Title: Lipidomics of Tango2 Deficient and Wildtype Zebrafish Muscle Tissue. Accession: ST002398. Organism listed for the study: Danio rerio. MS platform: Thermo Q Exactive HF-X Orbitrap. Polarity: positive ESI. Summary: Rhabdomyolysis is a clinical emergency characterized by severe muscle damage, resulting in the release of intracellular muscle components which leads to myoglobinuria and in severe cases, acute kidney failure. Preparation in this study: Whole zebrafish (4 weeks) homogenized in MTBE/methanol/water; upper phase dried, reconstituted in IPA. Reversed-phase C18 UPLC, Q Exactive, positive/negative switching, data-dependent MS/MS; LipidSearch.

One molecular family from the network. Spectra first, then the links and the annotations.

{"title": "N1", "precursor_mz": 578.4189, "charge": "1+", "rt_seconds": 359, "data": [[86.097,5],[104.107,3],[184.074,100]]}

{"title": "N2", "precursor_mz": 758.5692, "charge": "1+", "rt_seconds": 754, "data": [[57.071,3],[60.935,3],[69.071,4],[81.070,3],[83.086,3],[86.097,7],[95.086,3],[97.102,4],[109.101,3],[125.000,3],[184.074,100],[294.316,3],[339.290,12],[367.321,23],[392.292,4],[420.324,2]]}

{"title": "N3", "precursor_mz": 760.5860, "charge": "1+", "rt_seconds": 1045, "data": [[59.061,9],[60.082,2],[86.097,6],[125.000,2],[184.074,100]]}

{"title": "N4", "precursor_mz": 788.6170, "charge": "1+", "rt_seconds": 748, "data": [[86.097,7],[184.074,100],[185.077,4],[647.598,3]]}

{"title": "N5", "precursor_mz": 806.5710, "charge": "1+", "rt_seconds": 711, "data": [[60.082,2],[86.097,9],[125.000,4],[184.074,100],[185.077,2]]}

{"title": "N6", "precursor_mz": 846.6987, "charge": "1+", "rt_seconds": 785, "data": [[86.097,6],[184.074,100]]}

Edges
N5 = N1 +C16H20O (228.152)
N6 = N1 +C18H36O (268.280)
N3 = N1 +C12H22O (182.167)
N2 = N1 +C12H20O (180.150)
N6 = N4 +C4H10 (58.082)

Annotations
N5: [M+H]+ of PC 38:6, C46H80NO8P (rule-based lipid annotation). Sum composition; the individual chains are not resolved.
N1: [M+H]+ of LPC 22:1, C30H60NO7P (rule-based lipid annotation). The chain is known only by its carbons and double bonds.
N6: Level 3: PC 40:0 | C48H96NO8P | [M+H]+.
N3: Level 3: PC 34:1 | C42H82NO8P | [M+H]+.
N2: Fragment formulas: 367.321 C23H43O3+, 184.074 C5H15NO4P+. Fragments are those of a phosphatidylcholine. Mass fits PC 34:2, C42H80NO8P, as [M+H]+.
N4: Assigned ions: 184.074 C5H15NO4P+, 86.097 C5H12N+. PC 36:1, C44H86NO8P, [M+H]+; phosphatidylcholine by its class-specific fragments. Sum composition; the individual chains are not resolved.
